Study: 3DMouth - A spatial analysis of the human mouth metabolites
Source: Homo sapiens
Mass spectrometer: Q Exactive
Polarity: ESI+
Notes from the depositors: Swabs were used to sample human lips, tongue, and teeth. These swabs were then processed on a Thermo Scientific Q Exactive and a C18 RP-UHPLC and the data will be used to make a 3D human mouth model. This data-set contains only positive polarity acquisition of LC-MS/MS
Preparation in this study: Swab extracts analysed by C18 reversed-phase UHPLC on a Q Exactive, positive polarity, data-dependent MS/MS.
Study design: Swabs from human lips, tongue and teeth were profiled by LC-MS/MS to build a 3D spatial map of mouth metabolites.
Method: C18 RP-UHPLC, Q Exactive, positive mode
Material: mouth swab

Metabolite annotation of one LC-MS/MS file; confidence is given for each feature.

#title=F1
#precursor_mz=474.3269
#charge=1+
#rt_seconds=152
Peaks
'87.045' '5' = C4H7O2+
'89.060' '73' = C4H9O2+
'90.063' '4'
'103.076' '100' = C5H11O2+
'104.079' '6'
'107.071' '2'
'117.091' '3'
'131.071' '2'
'133.086' '66'
'134.089' '5'
'147.101' '51' = C7H15O3+
'148.105' '5'
'175.096' '1'
'177.112' '22'
'178.115' '3'
'191.128' '3'
'193.097' '1'
'209.139' '1'
'221.138' '5'
'239.149' '1'
'283.175' '1'
'297.191' '2'
'341.217' '2'
'385.244' '2'
'429.269' '26'
'430.273' '6'
'447.346' '1'
'474.327' '32' = C21H48NO10+ (precursor)
END
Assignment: Ion C21H48NO10+, likely [M+NH4]+ of C21H44O10; structure open.

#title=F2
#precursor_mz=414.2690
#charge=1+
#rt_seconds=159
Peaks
'83.050' '1'
'87.045' '7' = C4H7O2+
'89.060' '20' = C4H9O2+
'100.077' '1'
'101.060' '100' = C5H9O2+
'102.063' '7'
'103.076' '84' = C5H11O2+
'104.080' '3'
'117.091' '5' = C6H13O2+
'123.093' '3'
'133.086' '15'
'135.048' '1'
'145.086' '8' = C7H13O3+
'147.101' '32' = C7H15O3+
'149.072' '1'
'177.115' '5'
'191.129' '2'
'193.100' '3'
'239.152' '2'
'284.121' '2'
'297.195' '3'
'341.216' '8'
'370.228' '1'
'397.244' '3'
'414.269' '37' = C18H40NO9+ (precursor)
END
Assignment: Ion C18H40NO9+, likely [M+NH4]+ of C18H36O9; structure open.
Ranked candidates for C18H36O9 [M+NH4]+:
- CCOC(=O)CCOCCOCCOCCOCCOCCOCCOC: 38%
- COCCOCCOCCOCCOCCOCCOCCOCCC=O: 15%
- COCCOCCOCCOCCOCCOCCOCCCC(=O)OC (in silico): 4%
- none of these: 43%

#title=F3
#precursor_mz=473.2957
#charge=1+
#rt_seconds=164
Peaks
'87.044' '16' = C4H7O2+
'89.060' '97' = C4H9O2+
'90.064' '4'
'99.046' '8'
'103.076' '100' = C5H11O2+
'104.080' '3'
'107.072' '2'
'111.045' '1'
'113.061' '1'
'117.056' '2'
'117.093' '2'
'131.072' '4'
'133.086' '57'
'134.091' '6'
'147.102' '28' = C7H15O3+
'148.106' '2'
'149.072' '3'
'150.077' '1'
'155.072' '4'
'173.083' '3'
'177.112' '13'
'193.100' '5'
'194.103' '1'
'217.110' '1'
'218.112' '4'
'283.179' '1'
'345.085' '12'
'429.275' '2'
END
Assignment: Ion C21H45O11+, likely [M+H]+ of C21H44O11; structure open.
Ranked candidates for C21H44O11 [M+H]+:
- COCCOCCOCCOCCOCCOCCOCCOCCOCCOCCO: 30%
- none of these: 70%

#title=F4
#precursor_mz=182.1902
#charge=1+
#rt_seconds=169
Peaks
'83.086' '8' = C6H11+
'84.089' '1'
'93.020' '1'
'100.112' '15' = C6H14N+
'101.116' '1'
'113.964' '1'
'131.974' '1'
'182.190' '100' = C12H24N+ (precursor)
END
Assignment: Ion formula C12H24N+; adduct and structure open.

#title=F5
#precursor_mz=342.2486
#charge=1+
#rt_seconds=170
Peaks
'89.060' '32' = C4H9O2+
'103.076' '100' = C5H11O2+
'104.079' '7'
'117.091' '77' = C6H13O2+
'118.095' '6'
'123.024' '3'
'123.092' '16'
'125.019' '11'
'133.086' '14'
'147.101' '37' = C7H15O3+
'148.105' '4'
'149.071' '13'
'151.088' '3'
'151.097' '5' = C6H15O4+
'161.117' '19' = C8H17O3+
'167.049' '3'
'169.045' '11'
'177.112' '4'
'193.097' '6'
'219.076' '11'
'237.087' '16'
'238.091' '3'
'297.189' '2'
'303.095' '13'
'325.139' '5'
'325.221' '12'
'326.226' '2'
'342.248' '13' = C15H36NO7+ (precursor)
END
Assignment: Ion C15H36NO7+, likely [M+NH4]+ of C15H32O7; structure open.
Ranked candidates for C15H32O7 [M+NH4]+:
- CCOCCOCCOCCOCCOCCOCCOC: 28%
- none of these: 72%

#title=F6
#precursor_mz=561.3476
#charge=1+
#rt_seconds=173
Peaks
'87.045' '13' = C4H7O2+
'89.060' '100' = C4H9O2+
'90.063' '5'
'103.076' '90' = C5H11O2+
'104.079' '4'
'107.071' '18' = C4H11O3+
'117.091' '4' = C6H13O2+
'131.070' '3'
'133.086' '52'
'134.089' '4'
'147.101' '25' = C7H15O3+
'148.105' '2'
'175.049' '2'
'175.097' '2'
'177.112' '10'
'178.115' '1'
'193.060' '2'
'193.097' '5'
'219.076' '29'
'220.079' '4'
'237.087' '15'
'238.090' '2'
'281.113' '14'
'282.115' '2'
'447.345' '2'
END
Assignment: Ion formula C25H53O13+; adduct and structure open.

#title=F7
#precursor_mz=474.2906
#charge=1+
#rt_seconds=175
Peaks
'87.045' '3'
'89.060' '36' = C4H9O2+
'90.063' '2'
'103.076' '100' = C5H11O2+
'104.079' '5'
'117.055' '4' = C5H9O3+
'117.091' '2'
'131.070' '1'
'133.086' '28'
'134.089' '2'
'147.102' '38' = C7H15O3+
'148.105' '3'
'161.081' '3'
'177.112' '8' = C8H17O4+
'191.128' '2'
'205.107' '10'
'221.139' '2'
'249.133' '2'
'429.269' '10'
'430.272' '2'
'447.347' '1'
'474.290' '15' = C20H44NO11+ (precursor)
END
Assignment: Ion C20H44NO11+, likely [M+NH4]+ of C20H40O11; structure open.
Ranked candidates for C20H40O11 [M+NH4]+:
- COCCOCCOCCOCCOCCOCCOCCOCCOCCOC=O: 38%
- COCCOCCOCCOCCOCCOCCOCCOCCOCCC(=O)O: 30%
- none of these: 32%

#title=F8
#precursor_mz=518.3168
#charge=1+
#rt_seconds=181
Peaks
'87.045' '4'
'89.060' '31' = C4H9O2+
'90.063' '1'
'103.076' '100' = C5H11O2+
'104.079' '6'
'117.055' '5' = C5H9O3+
'117.091' '3'
'131.070' '2'
'133.086' '24'
'134.089' '2'
'147.101' '36' = C7H15O3+
'148.105' '3'
'161.081' '3'
'177.112' '8' = C8H17O4+
'191.128' '2'
'205.107' '11'
'206.110' '1'
'221.139' '1'
'249.132' '2'
'447.346' '2'
'473.295' '6'
'474.299' '2'
'518.316' '12' = C22H48NO12+ (precursor)
END
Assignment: Ion C22H48NO12+, likely [M+NH4]+ of C22H44O12; structure open. Likely class: Carboxylic acids and derivatives.
Ranked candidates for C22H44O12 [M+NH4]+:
- COCCOCCOCCOCCOCCOCCOCCOCCOCCOCCC(=O)O: 22%
- COCCOCCOCCOCCOCCOCCOCCOCCOCCOCCOC=O (in silico): 12%
- COCCOCCOCCOCCOCCOCCOCCOCCOCCOCC(=O)OC: 5%
- none of these: 61%

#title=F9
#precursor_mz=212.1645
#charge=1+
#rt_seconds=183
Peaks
'83.086' '9' = C6H11+
'85.065' '71' = C5H9O+
'86.069' '4'
'100.112' '100' = C6H14N+
'101.116' '8'
'112.112' '14' = C7H14N+
'113.060' '87' = C6H9O2+
'113.115' '1'
'114.063' '7'
'130.086' '3'
'130.123' '15' = C7H16NO+
'131.070' '1'
'131.126' '2'
'212.164' '58' = C12H22NO2+ (precursor)
END
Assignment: Ion formula C12H22NO2+; adduct and structure open.
Ranked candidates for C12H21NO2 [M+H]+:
- CC(=O)CCCC(=O)NC1CCCCC1 (in silico): 17%
- none of these: 83%

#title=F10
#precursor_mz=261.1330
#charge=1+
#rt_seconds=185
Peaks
'83.050' '10' = C5H7O+
'83.086' '1'
'85.065' '2'
'87.045' '1'
'89.024' '1'
'89.060' '6' = C4H9O2+
'99.044' '2'
'101.060' '4' = C5H9O2+
'111.044' '18' = C6H7O2+
'112.048' '1'
'113.060' '3'
'114.055' '31'
'115.059' '1'
'127.075' '7' = C7H11O2+
'129.055' '8' = C6H9O3+
'133.086' '1'
'137.059' '2'
'149.023' '1'
'149.071' '1'
'155.070' '100'
'156.074' '10'
'173.081' '34' = C8H13O4+
'174.084' '3'
'217.107' '7'
'261.133' '32' = C12H21O6+ (precursor)
END
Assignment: Ion formula C12H21O6+; adduct and structure open. Possibly formed in the source.

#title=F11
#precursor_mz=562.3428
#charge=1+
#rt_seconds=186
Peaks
'87.044' '5' = C4H7O2+
'89.060' '28' = C4H9O2+
'90.064' '1'
'103.076' '100' = C5H11O2+
'104.079' '6'
'117.055' '6' = C5H9O3+
'117.091' '5' = C6H13O2+
'131.072' '2'
'133.086' '21'
'134.091' '1'
'147.047' '2'
'147.101' '33' = C7H15O3+
'148.107' '2'
'161.080' '3'
'175.099' '1'
'177.112' '6' = C8H17O4+
'191.130' '1'
'205.107' '12'
'249.137' '2'
'447.355' '2'
'517.324' '2'
'519.374' '1'
'562.342' '12' = C24H52NO13+ (precursor)
END
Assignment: Ion C24H52NO13+, likely [M+NH4]+ of C24H48O13; structure open.
Ranked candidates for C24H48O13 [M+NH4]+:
- COCCOCCOCCOCCOCCOCCOCCOCCOCCOCCOCCC(=O)O: 16%
- COCCOCCOCCOCCOCCOCCOCCOCCOCCOCCOCC(=O)OC: 15%
- COCCOCCOCCOCCOCCOCCOCCOCCOCCOCCOCCOC=O (in silico): 13%
- none of these: 56%

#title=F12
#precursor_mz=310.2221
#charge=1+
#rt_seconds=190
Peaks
'85.065' '12' = C5H9O+
'87.045' '26' = C4H7O2+
'87.081' '4'
'88.048' '1'
'89.060' '26' = C4H9O2+
'101.060' '3'
'103.076' '100' = C5H11O2+
'104.079' '5'
'117.091' '3'
'129.091' '17' = C7H13O2+
'130.095' '1'
'131.107' '6' = C7H15O2+
'133.086' '12'
'147.101' '35' = C7H15O3+
'148.105' '3'
'149.071' '4'
'155.070' '2'
'173.117' '7'
'175.132' '2'
'177.112' '3'
'193.096' '2'
'211.068' '2'
'211.108' '1'
'253.164' '2'
'273.065' '1'
'293.196' '3'
'295.211' '2'
'310.221' '5' = C14H32NO6+ (precursor)
END
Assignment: Ion C14H32NO6+, likely [M+NH4]+ of C14H28O6; structure open. Likely class: Organooxygen compounds.
Ranked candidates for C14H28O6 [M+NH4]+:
- C=CCOCCOCCOCCOCCOCCOC: 44%
- none of these: 56%
